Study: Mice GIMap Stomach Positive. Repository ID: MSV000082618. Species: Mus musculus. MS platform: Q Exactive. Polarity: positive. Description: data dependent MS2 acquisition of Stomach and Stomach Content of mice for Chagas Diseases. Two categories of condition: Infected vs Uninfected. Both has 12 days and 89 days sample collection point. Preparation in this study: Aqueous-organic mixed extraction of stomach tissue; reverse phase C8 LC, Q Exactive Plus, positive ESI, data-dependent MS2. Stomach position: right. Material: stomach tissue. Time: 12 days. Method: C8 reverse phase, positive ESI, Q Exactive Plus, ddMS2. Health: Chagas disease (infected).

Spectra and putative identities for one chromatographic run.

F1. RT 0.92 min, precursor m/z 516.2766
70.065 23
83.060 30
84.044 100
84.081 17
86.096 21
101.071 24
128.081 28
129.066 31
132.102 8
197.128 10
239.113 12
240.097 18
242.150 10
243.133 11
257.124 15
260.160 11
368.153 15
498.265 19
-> Likely formula C21H37N7O8 ([M+H]+, ion C21H38N7O8+). Likely class: Polypeptides. Confidence 0.93.
Ranked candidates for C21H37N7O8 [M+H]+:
  CC(C)CC(NC(=O)C(CCC(N)=O)NC(=O)C(CCC(N)=O)NC(=O)C(N)CCC(N)=O)C(=O)O (in silico) (7%)
  CCC(C)C(NC(=O)C(CCC(N)=O)NC(=O)C(CCC(N)=O)NC(=O)C(N)CCC(N)=O)C(=O)O (in silico) (5%)
  other (88%)

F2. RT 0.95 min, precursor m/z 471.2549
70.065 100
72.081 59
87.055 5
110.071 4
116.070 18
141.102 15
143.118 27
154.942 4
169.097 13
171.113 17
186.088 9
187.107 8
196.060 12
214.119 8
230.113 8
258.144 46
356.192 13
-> Likely formula C20H34N6O7 ([M+H]+, ion C20H35N6O7+). Likely class: Polypeptides. Confidence 0.96.

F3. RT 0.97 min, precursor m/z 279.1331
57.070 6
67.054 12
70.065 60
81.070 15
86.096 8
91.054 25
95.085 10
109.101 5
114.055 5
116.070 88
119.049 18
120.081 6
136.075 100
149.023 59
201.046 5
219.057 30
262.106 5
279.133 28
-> [M+H]+ of C14H18N2O4. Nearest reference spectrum tyrosyl-proline, NC(Cc1ccc(O)cc1)C(=O)N1CCCC1C(=O)O; the fit is partial, so an isomer is as likely.

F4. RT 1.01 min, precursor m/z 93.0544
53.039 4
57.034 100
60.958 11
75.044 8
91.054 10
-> Likely formula C3H8O3 ([M+H]+, ion C3H9O3+). Confidence 1.00.
Ranked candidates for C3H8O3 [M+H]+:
  Glycerol, OCC(O)CO (62%)
  other (38%)

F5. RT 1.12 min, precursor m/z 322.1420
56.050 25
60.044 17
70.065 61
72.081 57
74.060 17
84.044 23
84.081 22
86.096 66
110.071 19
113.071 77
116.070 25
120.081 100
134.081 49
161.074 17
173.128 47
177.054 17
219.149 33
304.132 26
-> Likely formula C12H23N3O5S ([M+H]+, ion C12H24N3O5S+). Confidence 0.97.
Ranked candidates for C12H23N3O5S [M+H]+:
  COC(=O)C(NC(=O)C(CCSC)NC(=O)CN)C(C)O (in silico) (19%)
  other (81%)

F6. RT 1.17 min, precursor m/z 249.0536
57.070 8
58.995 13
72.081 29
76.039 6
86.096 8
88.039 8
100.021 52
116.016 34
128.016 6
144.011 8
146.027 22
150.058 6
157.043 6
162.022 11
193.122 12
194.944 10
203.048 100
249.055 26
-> Likely formula C8H12N2O5S ([M+H]+, ion C8H13N2O5S+). Likely class: Carboxylic acids and derivatives. Confidence 0.95.
Ranked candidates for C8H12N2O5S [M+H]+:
  CC1(C(=O)O)NC(C(=O)NCC(=O)O)CS1 (in silico) (8%)
  O=C(O)CNC(=O)C1CSCC(C(=O)O)N1 (in silico) (6%)
  other (86%)

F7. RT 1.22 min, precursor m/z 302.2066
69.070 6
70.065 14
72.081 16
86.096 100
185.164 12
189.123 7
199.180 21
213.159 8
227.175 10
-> Likely formula C14H27N3O4 ([M+H]+, ion C14H28N3O4+). Confidence 0.98.

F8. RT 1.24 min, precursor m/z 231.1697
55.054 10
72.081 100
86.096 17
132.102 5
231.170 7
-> Likely formula C11H22N2O3 ([M+H]+, ion C11H23N2O3+). Confidence 1.00.
Ranked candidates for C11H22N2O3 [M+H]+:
  Valylleucine, CC(C)CC(NC(=O)C(N)C(C)C)C(=O)O (8%)
  ValylIsoleucine, CCC(C)C(NC(=O)C(N)C(C)C)C(=O)O (5%)
  other (87%)

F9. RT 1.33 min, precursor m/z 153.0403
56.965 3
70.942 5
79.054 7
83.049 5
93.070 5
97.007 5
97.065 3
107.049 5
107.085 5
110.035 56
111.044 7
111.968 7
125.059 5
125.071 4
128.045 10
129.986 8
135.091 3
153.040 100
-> Likely formula C5H4N4O2 ([M+H]+, ion C5H5N4O2+). Confidence 0.90.
Ranked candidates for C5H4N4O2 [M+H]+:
  Oxypurinol, O=c1nc2[nH][nH]cc-2c(=O)[nH]1 (11%)
  3-hydroxy-7H-purin-6-one, O=c1ncn(O)c2nc[nH]c12 (6%)
  other (83%)

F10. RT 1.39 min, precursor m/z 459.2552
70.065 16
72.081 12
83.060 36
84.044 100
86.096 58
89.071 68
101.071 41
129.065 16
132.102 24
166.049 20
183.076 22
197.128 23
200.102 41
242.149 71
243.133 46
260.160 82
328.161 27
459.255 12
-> Likely formula C19H34N6O7 ([M+H]+, ion C19H35N6O7+). Confidence 1.00.
Ranked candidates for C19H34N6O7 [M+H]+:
  CC(C)CC(NC(=O)C(CCC(N)=O)NC(=O)C(CCC(N)=O)NC(=O)C(C)N)C(=O)O (in silico) (15%)
  CCC(C)C(NC(=O)C(CCC(N)=O)NC(=O)C(CCC(N)=O)NC(=O)C(C)N)C(=O)O (in silico) (5%)
  other (80%)

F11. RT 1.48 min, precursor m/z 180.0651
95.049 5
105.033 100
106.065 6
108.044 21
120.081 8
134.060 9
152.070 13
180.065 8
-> The ion is C9H10NO3+. Confidence 1.00.
Ranked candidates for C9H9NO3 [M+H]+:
  Hippuric acid, O=C(O)CNC(=O)c1ccccc1 (12%)
  CC1C(=O)OCc2ccc(C=O)n21 (3%)
  other (85%)

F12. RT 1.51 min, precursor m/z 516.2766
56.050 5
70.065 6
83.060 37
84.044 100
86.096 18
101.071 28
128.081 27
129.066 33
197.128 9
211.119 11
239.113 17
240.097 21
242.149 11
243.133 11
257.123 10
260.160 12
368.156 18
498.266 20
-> Likely formula C21H37N7O8 ([M+H]+, ion C21H38N7O8+). Confidence 0.96.
Ranked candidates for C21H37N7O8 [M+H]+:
  CC(C)CC(NC(=O)C(CCC(N)=O)NC(=O)C(CCC(N)=O)NC(=O)C(N)CCC(N)=O)C(=O)O (in silico) (7%)
  CCC(C)C(NC(=O)C(CCC(N)=O)NC(=O)C(CCC(N)=O)NC(=O)C(N)CCC(N)=O)C(=O)O (in silico) (5%)
  other (88%)

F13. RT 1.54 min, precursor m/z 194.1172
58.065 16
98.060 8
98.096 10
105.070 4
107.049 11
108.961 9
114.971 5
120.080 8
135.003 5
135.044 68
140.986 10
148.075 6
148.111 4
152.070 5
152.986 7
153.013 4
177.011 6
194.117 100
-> The ion is C11H16NO2+. Confidence 1.00.

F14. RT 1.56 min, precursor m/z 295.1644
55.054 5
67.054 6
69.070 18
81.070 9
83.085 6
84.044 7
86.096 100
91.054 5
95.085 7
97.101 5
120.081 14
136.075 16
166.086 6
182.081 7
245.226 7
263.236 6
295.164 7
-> [M+H]+ of C15H22N2O4: H-Leu-Tyr-OH, CC(C)CC(N)C(=O)NC(Cc1ccc(O)cc1)C(=O)O, or an isomer much like it. Confidence 0.90.
Ranked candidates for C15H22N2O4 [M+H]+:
  H-Leu-Tyr-OH, CC(C)CC(N)C(=O)NC(Cc1ccc(O)cc1)C(=O)O (43%)
  Ile-Tyr, CCC(C)C(N)C(=O)NC(Cc1ccc(O)cc1)C(=O)O (7%)
  other (50%)

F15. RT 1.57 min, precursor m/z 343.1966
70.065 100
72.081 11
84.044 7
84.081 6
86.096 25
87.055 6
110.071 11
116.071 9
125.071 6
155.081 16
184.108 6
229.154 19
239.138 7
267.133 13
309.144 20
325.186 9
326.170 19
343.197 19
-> Likely formula C15H26N4O5 ([M+H]+, ion C15H27N4O5+). Confidence 0.96.
Ranked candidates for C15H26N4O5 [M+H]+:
  Asn-Ile-Pro, CCC(C)C(NC(=O)C(N)CC(N)=O)C(=O)N1CCCC1C(=O)O (12%)
  Asn-Leu-Pro, CC(C)CC(NC(=O)C(N)CC(N)=O)C(=O)N1CCCC1C(=O)O (5%)
  other (83%)

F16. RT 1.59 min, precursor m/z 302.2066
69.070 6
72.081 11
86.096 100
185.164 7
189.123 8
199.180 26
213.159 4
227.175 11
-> Likely formula C14H27N3O4 ([M+H]+, ion C14H28N3O4+). Confidence 0.98.

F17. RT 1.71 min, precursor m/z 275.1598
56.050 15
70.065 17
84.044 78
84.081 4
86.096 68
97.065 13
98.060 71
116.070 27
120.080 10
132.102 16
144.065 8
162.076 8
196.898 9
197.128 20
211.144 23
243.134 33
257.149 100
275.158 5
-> Likely formula C12H22N2O5 ([M+H]+, ion C12H23N2O5+). Likely class: Carboxylic acids and derivatives. Confidence 0.98.

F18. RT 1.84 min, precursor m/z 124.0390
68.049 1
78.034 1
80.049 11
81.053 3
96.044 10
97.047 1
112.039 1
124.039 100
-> The ion is C6H6NO2+. Confidence 1.00.

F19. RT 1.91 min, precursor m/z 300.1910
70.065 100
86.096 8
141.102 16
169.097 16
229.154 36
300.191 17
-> Likely formula C14H25N3O4 ([M+H]+, ion C14H26N3O4+). Confidence 1.00.
Ranked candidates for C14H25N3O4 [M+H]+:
  Ala-Pro-Ile, CCC(C)C(NC(=O)C1CCCN1C(=O)C(C)N)C(=O)O (48%)
  Ala-Pro-Leu, CC(C)CC(NC(=O)C1CCCN1C(=O)C(C)N)C(=O)O (12%)
  other (40%)

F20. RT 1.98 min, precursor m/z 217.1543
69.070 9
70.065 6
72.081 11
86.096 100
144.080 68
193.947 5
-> Likely formula C10H20N2O3 ([M+H]+, ion C10H21N2O3+). Confidence 0.98.

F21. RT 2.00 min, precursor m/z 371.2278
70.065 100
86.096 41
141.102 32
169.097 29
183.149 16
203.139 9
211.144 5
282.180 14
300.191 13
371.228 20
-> Likely formula C17H30N4O5 ([M+H]+, ion C17H31N4O5+). Confidence 1.00.
Ranked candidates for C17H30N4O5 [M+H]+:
  CCC(C)C(NC(=O)C1CCCN1C(=O)C(C)N)C(=O)NC(C)C(=O)O (in silico) (19%)
  other (81%)

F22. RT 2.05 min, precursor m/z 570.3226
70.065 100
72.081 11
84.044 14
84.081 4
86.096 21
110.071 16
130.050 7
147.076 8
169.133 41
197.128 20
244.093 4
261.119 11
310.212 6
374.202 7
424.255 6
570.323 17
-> Likely formula C25H43N7O8 ([M+H]+, ion C25H44N7O8+). Confidence 0.99.
Ranked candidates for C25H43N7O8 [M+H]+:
  CCC(C)C(NC(=O)C(NC(=O)C1CCCN1)C(C)C)C(=O)NC(CC(N)=O)C(=O)NC(CCC(N)=O)C(=O)O (in silico) (16%)
  other (84%)

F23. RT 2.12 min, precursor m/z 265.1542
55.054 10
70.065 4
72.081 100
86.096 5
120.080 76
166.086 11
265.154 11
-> C14H20N2O3, seen as [M+H]+. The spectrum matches Valylphenylalanine, CC(C)C(N)C(O)=NC(Cc1ccccc1)C(=O)O (MSI level 2).

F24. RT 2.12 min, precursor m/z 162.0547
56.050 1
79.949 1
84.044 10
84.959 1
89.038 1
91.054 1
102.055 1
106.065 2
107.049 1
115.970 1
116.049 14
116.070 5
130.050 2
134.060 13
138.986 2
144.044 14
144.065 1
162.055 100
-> Likely formula C9H7NO2 ([M+H]+, ion C9H8NO2+). Confidence 0.88.
Ranked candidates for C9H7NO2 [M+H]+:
  2,8-Quinolinediol, O=c1ccc2cccc(O)c2[nH]1 (11%)
  Quinoline-4,8-diol, Oc1ccnc2c(O)cccc12 (10%)
  3-hydroxy-1H-quinolin-2-one, O=c1[nH]c2ccccc2cc1O (4%)
  4,6-Dihydroxyquinoline, O=c1cc[nH]c2ccc(O)cc12 (4%)
  1,5-isoquinolinediol, O=c1[nH]ccc2c(O)cccc12 (3%)
  other (68%)

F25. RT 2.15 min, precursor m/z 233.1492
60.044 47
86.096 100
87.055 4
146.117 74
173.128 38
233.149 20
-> Likely formula C10H20N2O4 ([M+H]+, ion C10H21N2O4+). Confidence 1.00.
Ranked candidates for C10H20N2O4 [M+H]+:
  CCC(C)C(NC(=O)C(N)CO)C(=O)OC (in silico) (12%)
  other (88%)

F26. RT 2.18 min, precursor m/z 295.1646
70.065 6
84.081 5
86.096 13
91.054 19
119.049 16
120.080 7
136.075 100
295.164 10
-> [M+H]+, C15H22N2O4, CC(C)CC(NC(=O)C(N)Cc1ccc(O)cc1)C(=O)O, H-Tyr-Leu-OH [level 2] The spectrum does not separate it from H-Tyr-Ile-OH (CCC(C)C(NC(=O)C(N)Cc1ccc(O)cc1)C(=O)O).

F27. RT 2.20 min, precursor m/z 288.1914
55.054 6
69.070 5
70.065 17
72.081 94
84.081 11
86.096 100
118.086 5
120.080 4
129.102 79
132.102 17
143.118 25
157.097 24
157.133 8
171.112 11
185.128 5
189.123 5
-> Likely formula C13H25N3O4 ([M+H]+, ion C13H26N3O4+). Confidence 1.00.
Ranked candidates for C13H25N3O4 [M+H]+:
  Gly-Ile-Val, CCC(C)C(NC(=O)CN)C(=O)NC(C(=O)O)C(C)C (7%)
  Gly-Val-Ile, CCC(C)C(NC(=O)C(NC(=O)CN)C(C)C)C(=O)O (6%)
  other (87%)

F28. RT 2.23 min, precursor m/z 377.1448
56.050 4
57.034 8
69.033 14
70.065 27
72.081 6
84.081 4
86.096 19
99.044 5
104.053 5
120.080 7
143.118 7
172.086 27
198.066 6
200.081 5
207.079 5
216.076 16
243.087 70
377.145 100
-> Tentative: Riboflavin (C17H20N4O6, [M+H]+), Cc1cc2nc3c(O)nc(=O)nc-3n(CC(O)C(O)C(O)CO)c2cc1C, or a close isomer.

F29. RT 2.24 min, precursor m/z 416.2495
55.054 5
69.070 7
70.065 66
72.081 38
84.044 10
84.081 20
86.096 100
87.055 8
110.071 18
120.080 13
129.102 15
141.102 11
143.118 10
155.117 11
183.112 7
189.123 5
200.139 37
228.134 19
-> Likely formula C18H33N5O6 ([M+H]+, ion C18H34N5O6+). Confidence 0.96.
